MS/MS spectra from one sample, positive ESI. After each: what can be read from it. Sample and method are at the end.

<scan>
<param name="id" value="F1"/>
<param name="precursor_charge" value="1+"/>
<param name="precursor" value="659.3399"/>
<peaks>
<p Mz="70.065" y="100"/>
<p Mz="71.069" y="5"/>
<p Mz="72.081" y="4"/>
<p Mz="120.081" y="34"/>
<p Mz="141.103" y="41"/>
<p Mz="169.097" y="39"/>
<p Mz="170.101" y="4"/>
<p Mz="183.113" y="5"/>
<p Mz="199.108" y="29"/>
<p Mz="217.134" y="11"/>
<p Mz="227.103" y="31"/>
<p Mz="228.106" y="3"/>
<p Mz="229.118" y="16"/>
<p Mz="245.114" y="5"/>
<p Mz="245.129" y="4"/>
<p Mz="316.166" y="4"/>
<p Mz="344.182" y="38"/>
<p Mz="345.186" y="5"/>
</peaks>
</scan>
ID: Ion formula C32H47N6O9+; adduct and structure open. Class: Carboxylic acids and derivatives. Confidence 1.00. Observed at 4.3 min.
Assigned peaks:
- 70.065: C4H8N+
- 120.081: C8H10N+
- 141.103: C7H13N2O+
- 169.097: C8H13N2O2+
- 183.113: C9H15N2O2+
- 199.108: C9H15N2O3+
- 217.134: C13H17N2O+
- 227.103: C10H15N2O4+
- 229.118: C10H17N2O4+
- 245.129: C14H17N2O2+
- 316.166: C17H22N3O3+
- 344.182: C15H26N3O6+

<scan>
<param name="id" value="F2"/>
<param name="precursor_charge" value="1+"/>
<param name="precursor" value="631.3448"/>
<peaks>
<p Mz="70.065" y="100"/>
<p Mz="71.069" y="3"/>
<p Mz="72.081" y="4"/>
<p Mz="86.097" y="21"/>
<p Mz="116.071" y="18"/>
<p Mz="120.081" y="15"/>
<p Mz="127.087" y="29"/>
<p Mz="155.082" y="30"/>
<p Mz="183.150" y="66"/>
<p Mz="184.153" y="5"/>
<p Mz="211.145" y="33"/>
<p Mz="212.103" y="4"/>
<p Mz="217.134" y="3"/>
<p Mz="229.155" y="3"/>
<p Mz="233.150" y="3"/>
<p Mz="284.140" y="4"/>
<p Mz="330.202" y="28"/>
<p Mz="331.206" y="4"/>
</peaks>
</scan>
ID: Ion formula C31H47N6O8+; adduct and structure open. Class: Polypeptides. Confidence 0.99. Observed at 4.3 min.
Assigned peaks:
- 70.065: C4H8N+
- 86.097: C5H12N+
- 116.071: C5H10NO2+
- 120.081: C8H10N+
- 127.087: C6H11N2O+
- 155.082: C7H11N2O2+
- 183.150: C10H19N2O+
- 211.145: C11H19N2O2+
- 284.140: C16H18N3O2+
- 330.202: C15H28N3O5+

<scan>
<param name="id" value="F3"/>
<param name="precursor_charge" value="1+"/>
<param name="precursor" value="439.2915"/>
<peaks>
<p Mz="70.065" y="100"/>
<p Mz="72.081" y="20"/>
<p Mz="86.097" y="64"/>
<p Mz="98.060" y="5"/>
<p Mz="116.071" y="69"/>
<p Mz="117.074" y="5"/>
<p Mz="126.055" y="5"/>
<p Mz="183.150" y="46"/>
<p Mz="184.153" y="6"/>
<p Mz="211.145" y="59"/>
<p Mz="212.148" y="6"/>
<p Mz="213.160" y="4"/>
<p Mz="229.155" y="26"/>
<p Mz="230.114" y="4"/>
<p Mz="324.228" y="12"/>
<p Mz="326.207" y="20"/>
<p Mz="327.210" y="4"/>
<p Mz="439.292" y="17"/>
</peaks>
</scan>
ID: C22H39N4O5+; most likely C22H38N4O5 as [M+H]+. No structure assigned. Class: Polypeptides. Confidence 0.96. Observed at 4.4 min.
Assigned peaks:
- 70.065: C4H8N+
- 72.081: C4H10N+
- 86.097: C5H12N+
- 98.060: C5H8NO+
- 116.071: C5H10NO2+
- 126.055: C6H8NO2+
- 183.150: C10H19N2O+
- 211.145: C11H19N2O2+
- 213.160: C11H21N2O2+
- 229.155: C11H21N2O3+
- 230.114: C9H16N3O4+
- 324.228: C17H30N3O3+
- 326.207: C16H28N3O4+
- 439.292: C22H39N4O5+ precursor
Ranked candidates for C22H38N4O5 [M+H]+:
- CC(C)CC(N)C(=O)N1CCCC1C(=O)N1CCCC1C(=O)NC(CC(C)C)C(=O)O 0.04
- CCC(C)C(NC(=O)C1CCCN1C(=O)C1CCCN1C(=O)C(N)CC(C)C)C(=O)O (in silico) 0.04
- CCC(C)C(N)C(=O)N1CCCC1C(=O)N1CCCC1C(=O)NC(C(=O)O)C(C)CC (in silico) 0.03
- CCC(C)C(N)C(=O)N1CCCC1C(=O)N1CCCC1C(=O)NC(CC(C)C)C(=O)O (in silico) 0.03
- not listed 0.86

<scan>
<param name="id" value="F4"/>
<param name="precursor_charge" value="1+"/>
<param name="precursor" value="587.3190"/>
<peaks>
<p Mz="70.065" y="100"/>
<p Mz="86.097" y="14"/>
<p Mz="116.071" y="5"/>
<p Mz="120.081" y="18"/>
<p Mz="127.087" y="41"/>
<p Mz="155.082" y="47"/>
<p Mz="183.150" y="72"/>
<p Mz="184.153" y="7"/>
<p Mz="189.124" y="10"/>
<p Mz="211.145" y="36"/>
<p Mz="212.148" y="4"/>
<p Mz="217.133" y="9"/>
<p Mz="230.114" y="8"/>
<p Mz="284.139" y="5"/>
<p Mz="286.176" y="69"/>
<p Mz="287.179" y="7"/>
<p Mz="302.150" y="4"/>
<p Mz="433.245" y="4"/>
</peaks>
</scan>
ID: C29H43N6O7+; most likely C29H42N6O7 as [M+H]+. No structure assigned. Class: Polypeptides. Confidence 0.99. Observed at 4.4 min.
Assigned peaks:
- 70.065: C4H8N+
- 86.097: C5H12N+
- 116.071: C5H10NO2+
- 120.081: C8H10N+
- 127.087: C6H11N2O+
- 155.082: C7H11N2O2+
- 183.150: C10H19N2O+
- 189.124: C8H17N2O3+
- 211.145: C11H19N2O2+
- 217.133: C13H17N2O+
- 230.114: C9H16N3O4+
- 284.139: C16H18N3O2+
- 286.176: C13H24N3O4+
- 302.150: C16H20N3O3+
- 433.245: C22H33N4O5+
Ranked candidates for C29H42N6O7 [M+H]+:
- CC(C)CC(NC(=O)C1CCCN1C(=O)C(Cc1ccccc1)NC(=O)C1CCCN1C(=O)CN)C(=O)NCC(=O)O (in silico) 0.18
- not listed 0.82

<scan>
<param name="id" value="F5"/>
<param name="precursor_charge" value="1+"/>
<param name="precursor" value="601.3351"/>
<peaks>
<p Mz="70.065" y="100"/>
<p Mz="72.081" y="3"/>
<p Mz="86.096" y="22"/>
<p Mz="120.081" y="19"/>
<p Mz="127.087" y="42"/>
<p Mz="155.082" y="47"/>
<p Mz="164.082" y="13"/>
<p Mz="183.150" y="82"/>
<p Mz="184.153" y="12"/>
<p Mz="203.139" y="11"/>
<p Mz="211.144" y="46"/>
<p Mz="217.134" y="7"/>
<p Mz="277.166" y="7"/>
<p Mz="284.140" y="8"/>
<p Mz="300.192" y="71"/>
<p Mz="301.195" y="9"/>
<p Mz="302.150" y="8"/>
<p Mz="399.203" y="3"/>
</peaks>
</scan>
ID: Ion formula C30H45N6O7+; adduct and structure open. Class: Polypeptides. Confidence 0.99. Observed at 4.5 min.
Assigned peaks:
- 70.065: C4H8N+
- 86.096: C5H12N+
- 120.081: C8H10N+
- 127.087: C6H11N2O+
- 155.082: C7H11N2O2+
- 164.082: C8H10N3O+
- 183.150: C10H19N2O+
- 203.139: C9H19N2O3+
- 211.144: C11H19N2O2+
- 217.134: C13H17N2O+
- 277.166: C14H21N4O2+
- 284.140: C16H18N3O2+
- 300.192: C14H26N3O4+
- 302.150: C16H20N3O3+

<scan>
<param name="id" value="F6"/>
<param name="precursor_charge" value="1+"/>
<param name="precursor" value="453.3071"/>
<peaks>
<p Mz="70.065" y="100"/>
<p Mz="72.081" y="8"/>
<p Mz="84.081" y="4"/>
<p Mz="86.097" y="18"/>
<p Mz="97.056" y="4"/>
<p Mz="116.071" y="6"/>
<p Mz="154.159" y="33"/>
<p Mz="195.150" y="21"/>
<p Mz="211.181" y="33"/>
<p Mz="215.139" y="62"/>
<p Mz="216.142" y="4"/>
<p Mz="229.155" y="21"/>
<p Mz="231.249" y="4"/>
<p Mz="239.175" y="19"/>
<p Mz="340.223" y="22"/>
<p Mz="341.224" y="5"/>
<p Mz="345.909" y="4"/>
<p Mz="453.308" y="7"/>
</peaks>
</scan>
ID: C23H41N4O5+; most likely C23H40N4O5 as [M+H]+. No structure assigned. Confidence 0.92. Observed at 4.5 min.
Assigned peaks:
- 70.065: C4H8N+
- 72.081: C4H10N+
- 84.081: C5H10N+
- 86.097: C5H12N+
- 116.071: C5H10NO2+
- 154.159: C10H20N+
- 195.150: C11H19N2O+
- 211.181: C12H23N2O+
- 215.139: C10H19N2O3+
- 229.155: C11H21N2O3+
- 239.175: C13H23N2O2+
- 340.223: C17H30N3O4+
- 453.308: C23H41N4O5+ precursor

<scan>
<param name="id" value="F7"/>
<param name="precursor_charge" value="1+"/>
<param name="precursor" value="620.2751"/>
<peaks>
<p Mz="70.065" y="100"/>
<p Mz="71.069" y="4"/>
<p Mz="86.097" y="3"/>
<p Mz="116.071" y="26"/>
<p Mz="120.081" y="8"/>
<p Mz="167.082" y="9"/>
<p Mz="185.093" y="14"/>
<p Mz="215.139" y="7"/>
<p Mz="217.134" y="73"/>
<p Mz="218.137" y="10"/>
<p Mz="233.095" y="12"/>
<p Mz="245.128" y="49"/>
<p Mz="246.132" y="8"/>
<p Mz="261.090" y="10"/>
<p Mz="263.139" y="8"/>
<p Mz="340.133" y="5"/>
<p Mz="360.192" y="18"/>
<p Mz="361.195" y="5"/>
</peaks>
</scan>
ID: C29H42N5O8S+; most likely C29H41N5O8S as [M+H]+. No structure assigned. Confidence 0.98. Observed at 4.5 min.
Assigned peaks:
- 70.065: C4H8N+
- 116.071: C5H10NO2+
- 120.081: C8H10N+
- 167.082: C8H11N2O2+
- 185.093: C8H13N2O3+
- 215.139: C10H19N2O3+
- 217.134: C13H17N2O+
- 233.095: C9H17N2O3S+
- 245.128: C14H17N2O2+
- 261.090: C10H17N2O4S+
- 263.139: C14H19N2O3+
Ranked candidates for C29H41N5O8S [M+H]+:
- CSCCC(NC(=O)C(N)CCC(=O)O)C(=O)N1CCCC1C(=O)NC(Cc1ccccc1)C(=O)N1CCCC1C(=O)O (in silico) 0.23
- not listed 0.77

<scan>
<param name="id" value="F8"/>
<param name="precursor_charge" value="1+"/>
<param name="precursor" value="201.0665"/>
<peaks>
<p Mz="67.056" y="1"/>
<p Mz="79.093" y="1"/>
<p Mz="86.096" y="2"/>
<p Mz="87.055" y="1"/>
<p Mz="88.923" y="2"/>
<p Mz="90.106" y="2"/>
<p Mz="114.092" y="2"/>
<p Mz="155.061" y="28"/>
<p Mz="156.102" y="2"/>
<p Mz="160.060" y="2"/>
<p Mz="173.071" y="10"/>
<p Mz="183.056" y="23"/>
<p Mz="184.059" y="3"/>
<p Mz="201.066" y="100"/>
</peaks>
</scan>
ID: Ion formula C11H9N2O2+; adduct and structure open. Confidence 0.99. Observed at 4.5 min.
Assigned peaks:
- 155.061: C10H7N2+ (CH2O2 lost)
- 173.071: C10H9N2O+ (CO lost)
- 183.056: C11H7N2O+ (H2O lost)
- 201.066: C11H9N2O2+ precursor

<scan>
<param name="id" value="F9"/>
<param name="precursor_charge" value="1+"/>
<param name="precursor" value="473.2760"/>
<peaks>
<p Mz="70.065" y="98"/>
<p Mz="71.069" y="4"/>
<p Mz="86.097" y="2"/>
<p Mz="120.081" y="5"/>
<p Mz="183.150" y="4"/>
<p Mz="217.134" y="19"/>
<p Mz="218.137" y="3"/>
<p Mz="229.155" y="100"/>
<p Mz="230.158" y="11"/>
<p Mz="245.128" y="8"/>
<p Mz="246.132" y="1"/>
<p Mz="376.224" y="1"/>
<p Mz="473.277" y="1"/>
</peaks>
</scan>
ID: Ion formula C25H37N4O5+; adduct and structure open. Class: Polypeptides. Confidence 0.94. Observed at 4.5 min.
Assigned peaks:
- 70.065: C4H8N+
- 120.081: C8H10N+
- 217.134: C13H17N2O+
- 229.155: C11H21N2O3+
- 245.128: C14H17N2O2+
- 473.277: C25H37N4O5+ precursor

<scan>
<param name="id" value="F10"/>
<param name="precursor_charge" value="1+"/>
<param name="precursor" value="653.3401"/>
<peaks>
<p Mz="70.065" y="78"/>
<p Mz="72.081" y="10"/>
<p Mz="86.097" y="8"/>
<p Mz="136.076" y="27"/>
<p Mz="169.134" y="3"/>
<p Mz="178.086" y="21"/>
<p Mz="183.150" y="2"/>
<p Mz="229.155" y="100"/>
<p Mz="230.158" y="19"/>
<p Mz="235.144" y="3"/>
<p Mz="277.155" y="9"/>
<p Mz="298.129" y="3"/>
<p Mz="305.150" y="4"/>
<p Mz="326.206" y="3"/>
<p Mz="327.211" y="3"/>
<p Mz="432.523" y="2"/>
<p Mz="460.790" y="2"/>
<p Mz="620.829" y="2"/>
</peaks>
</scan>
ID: Ion formula C31H49N4O11+; adduct and structure open. Class: Carboxylic acids and derivatives. Confidence 1.00. Observed at 4.6 min.
Assigned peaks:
- 70.065: C4H8N+
- 72.081: C4H10N+
- 86.097: C5H12N+
- 136.076: C8H10NO+
- 178.086: C10H12NO2+
- 229.155: C11H21N2O3+
- 277.155: C15H21N2O3+
- 305.150: C16H21N2O4+

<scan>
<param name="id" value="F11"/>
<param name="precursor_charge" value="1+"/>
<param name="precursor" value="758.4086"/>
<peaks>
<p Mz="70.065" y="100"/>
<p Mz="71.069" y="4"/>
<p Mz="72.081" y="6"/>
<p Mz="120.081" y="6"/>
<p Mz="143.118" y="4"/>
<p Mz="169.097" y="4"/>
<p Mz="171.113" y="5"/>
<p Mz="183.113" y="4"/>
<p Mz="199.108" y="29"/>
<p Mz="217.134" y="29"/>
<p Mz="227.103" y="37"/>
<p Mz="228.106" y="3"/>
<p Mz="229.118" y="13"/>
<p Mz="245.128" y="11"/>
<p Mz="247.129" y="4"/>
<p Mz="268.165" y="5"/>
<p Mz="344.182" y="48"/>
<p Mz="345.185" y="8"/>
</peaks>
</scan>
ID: Ion formula C37H56N7O10+; adduct and structure open. Class: Carboxylic acids and derivatives. Confidence 0.99. Observed at 4.6 min.
Assigned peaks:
- 70.065: C4H8N+
- 72.081: C4H10N+
- 120.081: C8H10N+
- 171.113: C8H15N2O2+
- 199.108: C9H15N2O3+
- 217.134: C13H17N2O+
- 227.103: C10H15N2O4+
- 229.118: C10H17N2O4+
- 245.128: C14H17N2O2+
- 268.165: C13H22N3O3+
- 344.182: C15H26N3O6+

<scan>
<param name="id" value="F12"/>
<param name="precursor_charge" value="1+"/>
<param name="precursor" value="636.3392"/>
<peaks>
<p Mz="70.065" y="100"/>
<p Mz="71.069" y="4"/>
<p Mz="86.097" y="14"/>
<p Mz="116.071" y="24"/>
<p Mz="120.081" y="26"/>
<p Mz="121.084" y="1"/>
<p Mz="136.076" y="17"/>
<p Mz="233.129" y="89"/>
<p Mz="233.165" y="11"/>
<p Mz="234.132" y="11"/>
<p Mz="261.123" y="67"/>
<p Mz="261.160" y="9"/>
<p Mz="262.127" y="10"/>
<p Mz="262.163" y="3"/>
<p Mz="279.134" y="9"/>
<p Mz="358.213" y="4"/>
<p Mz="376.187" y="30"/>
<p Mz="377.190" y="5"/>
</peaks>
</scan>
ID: C34H46N5O7+; most likely C34H45N5O7 as [M+H]+. No structure assigned. Confidence 1.00. Observed at 4.6 min.
Assigned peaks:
- 70.065: C4H8N+
- 86.097: C5H12N+
- 116.071: C5H10NO2+
- 120.081: C8H10N+
- 136.076: C8H10NO+
- 233.129: C13H17N2O2+
- 233.165: C14H21N2O+
- 261.123: C14H17N2O3+
- 261.160: C15H21N2O2+
- 279.134: C14H19N2O4+
- 358.213: C20H28N3O3+
- 376.187: C19H26N3O5+
Ranked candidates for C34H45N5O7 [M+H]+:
- CCC(C)C(NC(=O)C(N)Cc1ccccc1)C(=O)N1CCCC1C(=O)NC(Cc1ccc(O)cc1)C(=O)N1CCCC1C(=O)O (in silico) 0.07
- CC(C)CC(NC(=O)C(N)Cc1ccccc1)C(=O)N1CCCC1C(=O)NC(Cc1ccc(O)cc1)C(=O)N1CCCC1C(=O)O (in silico) 0.03
- not listed 0.90

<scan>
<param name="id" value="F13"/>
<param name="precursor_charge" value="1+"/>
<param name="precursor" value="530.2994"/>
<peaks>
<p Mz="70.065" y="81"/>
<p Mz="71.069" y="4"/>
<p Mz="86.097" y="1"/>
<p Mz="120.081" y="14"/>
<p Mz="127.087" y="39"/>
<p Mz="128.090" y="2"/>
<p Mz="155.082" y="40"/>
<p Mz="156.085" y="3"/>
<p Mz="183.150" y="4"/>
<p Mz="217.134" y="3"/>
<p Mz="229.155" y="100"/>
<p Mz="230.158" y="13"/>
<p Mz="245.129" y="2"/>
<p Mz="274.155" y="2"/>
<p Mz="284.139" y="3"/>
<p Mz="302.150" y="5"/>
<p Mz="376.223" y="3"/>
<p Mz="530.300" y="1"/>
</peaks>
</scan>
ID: C27H40N5O6+; most likely C27H39N5O6 as [M+H]+. No structure assigned. Class: Polypeptides. Confidence 1.00. Observed at 4.6 min.
Assigned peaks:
- 70.065: C4H8N+
- 120.081: C8H10N+
- 127.087: C6H11N2O+
- 155.082: C7H11N2O2+
- 183.150: C10H19N2O+
- 229.155: C11H21N2O3+
- 302.150: C16H20N3O3+
- 530.300: C27H40N5O6+ precursor
Ranked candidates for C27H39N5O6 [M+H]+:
- CCC(C)C(NC(=O)C1CCCN1C(=O)C(Cc1ccccc1)NC(=O)C1CCCN1C(=O)CN)C(=O)O 0.49
- CC(C)CC(NC(=O)C1CCCN1C(=O)C(Cc1ccccc1)NC(=O)C1CCCN1C(=O)CN)C(=O)O 0.21
- not listed 0.30

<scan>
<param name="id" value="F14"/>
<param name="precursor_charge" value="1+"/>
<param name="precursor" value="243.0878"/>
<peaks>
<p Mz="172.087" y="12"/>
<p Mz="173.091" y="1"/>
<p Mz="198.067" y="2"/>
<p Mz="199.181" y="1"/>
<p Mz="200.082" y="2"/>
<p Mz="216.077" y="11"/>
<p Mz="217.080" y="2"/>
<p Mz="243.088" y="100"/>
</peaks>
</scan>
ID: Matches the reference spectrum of lumichrome. Formula C12H10N4O2, ion [M+H]+, structure Cc1cc2nc3[nH]c(=O)[nH]c(=O)c3nc2cc1C. Stereochemistry is not determined. (Organoheterocyclic compounds > Pteridines and derivatives). Observed at 4.7 min.
Assigned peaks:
- 172.087: C10H10N3+ (C2HNO2 lost)
- 198.067: C11H8N3O+ (CH3NO lost)
- 200.082: C11H10N3O+ (HNCO lost)
- 216.077: C11H10N3O2+ (HCN lost)
- 243.088: C12H11N4O2+ precursor

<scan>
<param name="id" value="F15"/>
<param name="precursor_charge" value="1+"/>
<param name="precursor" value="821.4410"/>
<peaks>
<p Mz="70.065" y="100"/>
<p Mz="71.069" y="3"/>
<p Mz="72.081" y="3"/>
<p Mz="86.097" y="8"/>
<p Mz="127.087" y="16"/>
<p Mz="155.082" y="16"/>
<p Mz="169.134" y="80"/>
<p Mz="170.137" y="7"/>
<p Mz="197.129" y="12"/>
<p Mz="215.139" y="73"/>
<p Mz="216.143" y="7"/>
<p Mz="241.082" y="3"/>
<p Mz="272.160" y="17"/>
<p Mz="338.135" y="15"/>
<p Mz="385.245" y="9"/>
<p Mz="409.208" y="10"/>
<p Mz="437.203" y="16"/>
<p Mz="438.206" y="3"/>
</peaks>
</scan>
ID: C38H61N8O12+; most likely C38H60N8O12 as [M+H]+. No structure assigned. Class: Polypeptides. Confidence 0.97. Observed at 4.8 min.
Assigned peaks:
- 70.065: C4H8N+
- 86.097: C5H12N+
- 127.087: C6H11N2O+
- 155.082: C7H11N2O2+
- 169.134: C9H17N2O+
- 197.129: C10H17N2O2+
- 215.139: C10H19N2O3+
- 272.160: C12H22N3O4+
- 338.135: C15H20N3O6+
Ranked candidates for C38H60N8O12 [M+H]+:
- CC(C)CC(NC(=O)C(NC(=O)C1CCCN1C(=O)C(CCC(=O)O)NC(=O)C1CCC(=O)N1)C(C)C)C(=O)NCC(=O)N1CCCC1C(=O)NC(C(=O)O)C(C)C (in silico) 0.19
- not listed 0.81

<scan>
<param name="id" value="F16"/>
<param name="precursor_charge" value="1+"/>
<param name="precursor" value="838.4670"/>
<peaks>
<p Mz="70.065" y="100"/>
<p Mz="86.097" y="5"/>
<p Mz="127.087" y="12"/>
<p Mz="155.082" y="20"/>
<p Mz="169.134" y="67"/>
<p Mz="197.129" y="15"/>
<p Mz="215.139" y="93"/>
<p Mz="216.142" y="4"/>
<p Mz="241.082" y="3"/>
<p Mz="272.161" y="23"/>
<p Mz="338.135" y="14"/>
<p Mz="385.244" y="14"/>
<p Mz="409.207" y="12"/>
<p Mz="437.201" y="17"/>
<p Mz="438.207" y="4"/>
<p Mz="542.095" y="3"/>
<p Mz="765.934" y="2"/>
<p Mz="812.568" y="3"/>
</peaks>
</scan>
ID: C38H64N9O12+; most likely C38H60N8O12 as [M+NH4]+. No structure assigned. Confidence 0.94. Observed at 4.8 min.
Assigned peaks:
- 70.065: C4H8N+
- 86.097: C5H12N+
- 127.087: C6H11N2O+
- 155.082: C7H11N2O2+
- 169.134: C9H17N2O+
- 197.129: C10H17N2O2+
- 215.139: C10H19N2O3+
- 272.161: C12H22N3O4+
- 338.135: C15H20N3O6+
- 409.207: C18H33O10+
Ranked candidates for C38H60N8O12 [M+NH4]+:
- CC(C)CC(NC(=O)C(NC(=O)C1CCCN1C(=O)C(CCC(=O)O)NC(=O)C1CCC(=O)N1)C(C)C)C(=O)NCC(=O)N1CCCC1C(=O)NC(C(=O)O)C(C)C (in silico) 0.21
- not listed 0.79

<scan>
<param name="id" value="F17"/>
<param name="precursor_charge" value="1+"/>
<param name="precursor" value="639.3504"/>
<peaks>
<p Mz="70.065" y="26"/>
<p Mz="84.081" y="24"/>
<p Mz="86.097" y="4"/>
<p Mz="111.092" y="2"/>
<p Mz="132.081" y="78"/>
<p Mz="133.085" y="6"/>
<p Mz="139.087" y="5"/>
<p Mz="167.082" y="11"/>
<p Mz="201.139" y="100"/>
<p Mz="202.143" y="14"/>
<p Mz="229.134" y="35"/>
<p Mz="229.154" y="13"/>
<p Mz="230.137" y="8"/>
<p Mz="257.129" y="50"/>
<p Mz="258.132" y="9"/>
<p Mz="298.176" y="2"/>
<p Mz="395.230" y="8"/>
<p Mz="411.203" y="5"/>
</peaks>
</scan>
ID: C33H47N6O7+; most likely C33H46N6O7 as [M+H]+. No structure assigned. Confidence 0.95. Observed at 4.8 min.
Assigned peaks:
- 70.065: C4H8N+
- 84.081: C5H10N+
- 86.097: C5H12N+
- 132.081: C9H10N+
- 139.087: C7H11N2O+
- 167.082: C8H11N2O2+
- 201.139: C13H17N2+
- 229.134: C14H17N2O+
- 229.154: C11H21N2O3+
- 257.129: C15H17N2O2+
- 395.230: C19H31N4O5+
- 411.203: C22H27N4O4+

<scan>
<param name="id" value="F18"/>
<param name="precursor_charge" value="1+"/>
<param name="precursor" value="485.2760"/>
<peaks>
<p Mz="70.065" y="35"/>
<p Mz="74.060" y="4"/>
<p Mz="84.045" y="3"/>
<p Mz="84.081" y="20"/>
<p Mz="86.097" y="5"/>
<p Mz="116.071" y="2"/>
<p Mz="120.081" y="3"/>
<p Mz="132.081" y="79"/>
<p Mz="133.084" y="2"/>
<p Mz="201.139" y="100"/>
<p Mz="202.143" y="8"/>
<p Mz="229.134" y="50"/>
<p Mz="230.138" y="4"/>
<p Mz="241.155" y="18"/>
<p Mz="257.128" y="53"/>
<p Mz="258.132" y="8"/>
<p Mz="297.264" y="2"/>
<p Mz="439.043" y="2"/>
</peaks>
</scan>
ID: Ion formula C26H37N4O5+; adduct and structure open. Class: Carboxylic acids and derivatives. Confidence 0.92. Observed at 4.9 min.
Assigned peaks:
- 70.065: C4H8N+
- 84.081: C5H10N+
- 86.097: C5H12N+
- 132.081: C9H10N+
- 201.139: C13H17N2+
- 229.134: C14H17N2O+
- 241.155: C12H21N2O3+
- 257.128: C15H17N2O2+

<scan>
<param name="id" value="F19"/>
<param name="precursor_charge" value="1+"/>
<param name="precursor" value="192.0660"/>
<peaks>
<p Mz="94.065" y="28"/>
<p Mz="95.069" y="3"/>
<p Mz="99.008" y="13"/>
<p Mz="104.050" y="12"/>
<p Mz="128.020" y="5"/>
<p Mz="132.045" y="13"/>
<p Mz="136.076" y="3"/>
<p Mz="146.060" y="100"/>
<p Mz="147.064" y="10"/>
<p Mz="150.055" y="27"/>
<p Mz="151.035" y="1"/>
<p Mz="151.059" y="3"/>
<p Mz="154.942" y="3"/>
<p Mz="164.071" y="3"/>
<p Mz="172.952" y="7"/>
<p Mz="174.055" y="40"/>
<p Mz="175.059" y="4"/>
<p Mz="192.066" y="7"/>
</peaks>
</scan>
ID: C10H10NO3+; most likely C10H9NO3 as [M+H]+. No structure assigned. Confidence 0.87. Observed at 4.9 min.
Assigned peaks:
- 94.065: C6H8N+ (C4H2O3 lost)
- 99.008: C4H3O3+ (C6H7N lost)
- 104.050: C7H6N+ (C3H4O3 lost)
- 132.045: C8H6NO+ (C2H4O2 lost)
- 146.060: C9H8NO+ (CH2O2 lost)
- 150.055: C8H8NO2+ (C2H2O lost)
- 174.055: C10H8NO2+ (H2O lost)
- 192.066: C10H10NO3+ precursor

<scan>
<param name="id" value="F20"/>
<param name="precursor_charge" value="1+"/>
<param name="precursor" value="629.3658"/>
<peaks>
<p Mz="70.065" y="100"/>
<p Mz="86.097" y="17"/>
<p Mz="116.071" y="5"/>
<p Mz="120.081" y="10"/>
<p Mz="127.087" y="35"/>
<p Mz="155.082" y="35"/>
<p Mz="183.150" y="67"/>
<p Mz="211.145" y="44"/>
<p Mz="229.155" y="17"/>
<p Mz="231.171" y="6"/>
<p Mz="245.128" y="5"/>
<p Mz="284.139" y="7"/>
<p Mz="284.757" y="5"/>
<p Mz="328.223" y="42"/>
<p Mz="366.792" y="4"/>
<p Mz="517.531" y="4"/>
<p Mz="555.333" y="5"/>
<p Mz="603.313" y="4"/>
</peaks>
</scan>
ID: C32H49N6O7+; most likely C32H48N6O7 as [M+H]+. No structure assigned. Class: Polypeptides. Confidence 0.96. Observed at 5.0 min.
Assigned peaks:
- 70.065: C4H8N+
- 86.097: C5H12N+
- 116.071: C5H10NO2+
- 120.081: C8H10N+
- 127.087: C6H11N2O+
- 155.082: C7H11N2O2+
- 183.150: C10H19N2O+
- 211.145: C11H19N2O2+
- 229.155: C11H21N2O3+
- 231.171: C11H23N2O3+
- 245.128: C14H17N2O2+
- 284.139: C16H18N3O2+
- 328.223: C16H30N3O4+
Ranked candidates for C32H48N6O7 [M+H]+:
- CCC(C)C(NC(=O)C1CCCN1C(=O)C(Cc1ccccc1)NC(=O)C1CCCN1C(=O)CN)C(=O)NC(C(=O)O)C(C)C 0.44
- CC(C)CC(NC(=O)C1CCCN1C(=O)C(Cc1ccccc1)NC(=O)C1CCCN1C(=O)CN)C(=O)NC(C(=O)O)C(C)C (in silico) 0.07
- not listed 0.49

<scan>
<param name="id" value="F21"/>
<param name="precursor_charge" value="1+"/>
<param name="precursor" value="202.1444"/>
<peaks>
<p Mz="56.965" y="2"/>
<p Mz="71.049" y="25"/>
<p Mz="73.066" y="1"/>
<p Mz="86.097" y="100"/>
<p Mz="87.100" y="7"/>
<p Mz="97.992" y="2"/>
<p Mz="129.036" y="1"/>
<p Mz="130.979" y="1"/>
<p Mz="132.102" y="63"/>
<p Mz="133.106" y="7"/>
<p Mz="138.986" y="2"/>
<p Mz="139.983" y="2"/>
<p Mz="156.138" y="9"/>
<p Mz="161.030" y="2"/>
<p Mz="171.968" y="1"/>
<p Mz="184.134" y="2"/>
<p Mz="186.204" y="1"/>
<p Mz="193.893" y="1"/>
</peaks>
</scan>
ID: C10H20NO3+; most likely C10H19NO3 as [M+H]+. No structure assigned. Class: Carboxylic acids and derivatives. Confidence 0.99. Observed at 5.0 min.
Assigned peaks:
- 71.049: C4H7O+
- 86.097: C5H12N+
- 132.102: C6H14NO2+ (C4H6O lost)
- 156.138: C9H18NO+ (CH2O2 lost)

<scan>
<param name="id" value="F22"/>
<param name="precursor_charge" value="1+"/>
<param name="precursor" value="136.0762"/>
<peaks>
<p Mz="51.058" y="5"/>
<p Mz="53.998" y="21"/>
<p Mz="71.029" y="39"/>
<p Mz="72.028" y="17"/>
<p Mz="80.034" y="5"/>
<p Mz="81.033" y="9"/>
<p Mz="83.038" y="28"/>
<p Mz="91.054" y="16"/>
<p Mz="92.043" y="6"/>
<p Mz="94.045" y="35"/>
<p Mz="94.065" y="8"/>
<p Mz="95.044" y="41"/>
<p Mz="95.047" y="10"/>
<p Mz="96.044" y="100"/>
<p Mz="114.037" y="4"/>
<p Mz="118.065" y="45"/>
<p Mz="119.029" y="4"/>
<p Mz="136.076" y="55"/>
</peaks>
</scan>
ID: Ion formula C8H10NO+; adduct and structure open. Confidence 0.96. Observed at 5.0 min.
Assigned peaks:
- 53.998: C2NO+ (C6H10 lost)
- 81.033: C5H5O+ (C3H5N lost)
- 91.054: C7H7+ (CH3NO lost)
- 94.065: C6H8N+ (C2H2O lost)
- 96.044: C5H6NO+ (C3H4 lost)
- 118.065: C8H8N+ (H2O lost)
- 136.076: C8H10NO+ precursor

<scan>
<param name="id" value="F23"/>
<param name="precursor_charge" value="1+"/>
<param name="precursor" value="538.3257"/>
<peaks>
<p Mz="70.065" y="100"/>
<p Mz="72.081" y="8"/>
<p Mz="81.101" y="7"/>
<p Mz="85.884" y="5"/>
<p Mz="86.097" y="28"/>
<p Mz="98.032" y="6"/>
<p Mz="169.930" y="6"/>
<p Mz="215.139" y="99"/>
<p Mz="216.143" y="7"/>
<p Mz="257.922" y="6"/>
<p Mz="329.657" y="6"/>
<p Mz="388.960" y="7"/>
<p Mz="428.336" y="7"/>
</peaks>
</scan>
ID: C26H44N5O7+; most likely C26H43N5O7 as [M+H]+. No structure assigned. Class: Polypeptides. Confidence 0.96. Observed at 5.0 min.
Assigned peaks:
- 70.065: C4H8N+
- 72.081: C4H10N+
- 86.097: C5H12N+
- 215.139: C10H19N2O3+

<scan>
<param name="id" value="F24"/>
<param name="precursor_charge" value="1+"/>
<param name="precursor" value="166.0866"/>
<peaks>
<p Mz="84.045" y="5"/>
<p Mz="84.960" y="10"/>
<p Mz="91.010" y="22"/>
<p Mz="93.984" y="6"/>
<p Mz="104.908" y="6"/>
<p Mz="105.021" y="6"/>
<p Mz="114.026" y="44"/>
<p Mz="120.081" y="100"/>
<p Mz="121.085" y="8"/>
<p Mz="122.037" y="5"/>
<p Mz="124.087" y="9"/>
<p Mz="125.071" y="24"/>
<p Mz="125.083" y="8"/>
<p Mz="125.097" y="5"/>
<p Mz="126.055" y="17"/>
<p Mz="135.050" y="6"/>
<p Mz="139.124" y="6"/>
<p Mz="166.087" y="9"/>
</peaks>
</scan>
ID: C9H12NO2+; most likely C9H11NO2 as [M+H]+. No structure assigned. Confidence 0.94. Observed at 5.0 min.
Assigned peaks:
- 84.045: C4H6NO+ (C5H6O lost)
- 120.081: C8H10N+ (CH2O2 lost)
- 126.055: C6H8NO2+ (C3H4 lost)
- 166.087: C9H12NO2+ precursor

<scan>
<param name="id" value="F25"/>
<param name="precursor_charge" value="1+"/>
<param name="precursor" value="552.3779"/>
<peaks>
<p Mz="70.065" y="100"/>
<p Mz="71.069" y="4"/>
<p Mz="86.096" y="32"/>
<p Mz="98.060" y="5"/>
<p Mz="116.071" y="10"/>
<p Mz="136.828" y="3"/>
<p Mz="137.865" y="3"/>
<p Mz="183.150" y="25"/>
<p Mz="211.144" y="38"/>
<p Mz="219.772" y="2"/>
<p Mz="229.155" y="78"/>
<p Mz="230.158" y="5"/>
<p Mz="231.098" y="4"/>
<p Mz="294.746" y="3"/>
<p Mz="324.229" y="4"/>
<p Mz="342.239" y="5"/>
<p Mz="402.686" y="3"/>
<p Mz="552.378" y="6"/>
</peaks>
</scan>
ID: C28H50N5O6+; most likely C28H49N5O6 as [M+H]+. No structure assigned. Class: Carboxylic acids and derivatives. Confidence 0.98. Observed at 5.1 min.
Assigned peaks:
- 70.065: C4H8N+
- 86.096: C5H12N+
- 98.060: C5H8NO+
- 116.071: C5H10NO2+
- 183.150: C10H19N2O+
- 211.144: C11H19N2O2+
- 229.155: C11H21N2O3+
- 231.098: C9H15N2O5+
- 342.239: C17H32N3O4+
- 552.378: C28H50N5O6+ precursor
Ranked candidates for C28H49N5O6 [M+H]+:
- CC(C)CC(N)C(=O)N1CCCC1C(=O)NC(CC(C)C)C(=O)N1CCCC1C(=O)NC(CC(C)C)C(=O)O 0.22
- CCC(C)C(N)C(=O)N1CCCC1C(=O)NC(C(=O)N1CCCC1C(=O)NC(C(=O)O)C(C)CC)C(C)CC (in silico) 0.14
- not listed 0.64

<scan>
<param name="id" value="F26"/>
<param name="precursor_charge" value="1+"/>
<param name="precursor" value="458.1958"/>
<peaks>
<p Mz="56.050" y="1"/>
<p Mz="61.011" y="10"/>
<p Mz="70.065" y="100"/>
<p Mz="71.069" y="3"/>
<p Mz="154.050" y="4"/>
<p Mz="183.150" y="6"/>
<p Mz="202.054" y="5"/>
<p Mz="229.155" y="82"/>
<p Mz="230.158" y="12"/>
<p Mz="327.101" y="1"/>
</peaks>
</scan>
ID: Ion formula C20H32N3O7S+; adduct and structure open. Confidence 0.99. Observed at 5.1 min.
Assigned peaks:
- 61.011: C2H5S+
- 70.065: C4H8N+
- 154.050: C7H8NO3+
- 183.150: C10H19N2O+
- 202.054: C8H12NO3S+
- 229.155: C11H21N2O3+

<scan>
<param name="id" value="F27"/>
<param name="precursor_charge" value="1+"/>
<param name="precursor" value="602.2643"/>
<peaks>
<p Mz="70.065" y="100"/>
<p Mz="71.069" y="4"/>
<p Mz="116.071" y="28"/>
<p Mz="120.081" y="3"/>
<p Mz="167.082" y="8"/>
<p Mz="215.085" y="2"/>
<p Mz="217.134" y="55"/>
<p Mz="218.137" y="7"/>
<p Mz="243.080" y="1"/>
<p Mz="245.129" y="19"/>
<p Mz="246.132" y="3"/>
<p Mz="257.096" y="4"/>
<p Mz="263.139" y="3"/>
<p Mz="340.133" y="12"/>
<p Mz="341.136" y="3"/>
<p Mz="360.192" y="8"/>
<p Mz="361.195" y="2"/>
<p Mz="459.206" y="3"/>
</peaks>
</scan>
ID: C29H40N5O7S+; most likely C29H39N5O7S as [M+H]+. No structure assigned. Class: Polypeptides. Confidence 0.99. Observed at 5.2 min.
Assigned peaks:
- 70.065: C4H8N+
- 116.071: C5H10NO2+
- 167.082: C8H11N2O2+
- 217.134: C13H17N2O+
- 245.129: C14H17N2O2+
- 340.133: C15H22N3O4S+
Ranked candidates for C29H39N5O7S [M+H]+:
- CSCCC(NC(=O)C1CCC(=O)N1)C(=O)N1CCCC1C(=O)NC(Cc1ccccc1)C(=O)N1CCCC1C(=O)O (in silico) 0.21
- not listed 0.79

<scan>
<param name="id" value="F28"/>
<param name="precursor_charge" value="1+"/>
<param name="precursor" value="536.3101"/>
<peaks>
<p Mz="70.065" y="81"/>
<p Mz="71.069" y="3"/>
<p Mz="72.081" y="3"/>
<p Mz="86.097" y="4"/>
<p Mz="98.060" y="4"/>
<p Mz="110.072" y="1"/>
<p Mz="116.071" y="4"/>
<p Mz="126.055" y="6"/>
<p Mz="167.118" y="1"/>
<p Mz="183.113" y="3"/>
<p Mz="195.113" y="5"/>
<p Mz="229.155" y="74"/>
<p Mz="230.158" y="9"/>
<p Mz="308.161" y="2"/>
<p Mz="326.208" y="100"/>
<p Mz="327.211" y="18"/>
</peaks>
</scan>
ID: C26H42N5O7+; most likely C26H41N5O7 as [M+H]+. No structure assigned. Class: Polypeptides. Confidence 0.99. Observed at 5.2 min.
Assigned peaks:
- 70.065: C4H8N+
- 116.071: C5H10NO2+
- 126.055: C6H8NO2+
- 195.113: C10H15N2O2+
- 229.155: C11H21N2O3+
- 326.208: C16H28N3O4+
Ranked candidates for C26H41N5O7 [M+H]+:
- CC(C)CC(NC(=O)C1CCCN1C(=O)C1CCCN1C(=O)C(NC(=O)C1CCC(=O)N1)C(C)C)C(=O)O (in silico) 0.08
- CCC(C)C(NC(=O)C1CCCN1C(=O)C1CCCN1C(=O)C(NC(=O)C1CCC(=O)N1)C(C)C)C(=O)O (in silico) 0.05
- not listed 0.87

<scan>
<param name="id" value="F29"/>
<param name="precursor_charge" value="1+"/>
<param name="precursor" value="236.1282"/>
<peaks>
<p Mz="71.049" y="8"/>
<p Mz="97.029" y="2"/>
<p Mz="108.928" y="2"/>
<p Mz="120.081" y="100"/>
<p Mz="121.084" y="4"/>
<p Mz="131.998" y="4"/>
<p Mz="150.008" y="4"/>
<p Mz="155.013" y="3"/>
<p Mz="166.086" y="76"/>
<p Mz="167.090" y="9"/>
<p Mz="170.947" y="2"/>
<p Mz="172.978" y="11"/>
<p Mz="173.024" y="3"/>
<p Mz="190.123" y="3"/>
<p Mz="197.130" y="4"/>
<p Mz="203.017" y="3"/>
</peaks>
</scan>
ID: C13H17NO3, seen as [M+H]+. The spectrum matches Phe-C4:0, CCCC(=O)NC(Cc1ccccc1)C(=O)O (MSI level 2). No standard was run, so an isomer is possible. Observed at 5.4 min.
Assigned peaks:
- 71.049: C4H7O+ (*C(=O)CCC)
- 120.081: C8H10N+ phenylalanine immonium
- 166.086: C9H12NO2+ (*NC(Cc1ccccc1)C(=O)O)
- 190.123: C12H16NO+ (CH2O2 lost)

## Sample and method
Source: Staphylococcus aureus
Mass spectrometer: Q Exactive
Preparation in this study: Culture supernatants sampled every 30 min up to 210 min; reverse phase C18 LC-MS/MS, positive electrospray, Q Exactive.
Study design: Exometabolomics of Staphylococcus aureus USA300 grown in two media, RPMI with 10% LB and cation-adjusted Mueller-Hinton broth, sampled over a time course.
Sample metadata: time: 030 min; method: C18 reverse phase, positive mode, Q Exactive; material: culture supernatant; medium: RPMI + 10% LB
Data set: U01 ReDU-MS2 Staphylococcus Aureus USA300 Orbitrap Tandem MS
Keywords: RPMI, CA-MHB, Exo-metabolomics
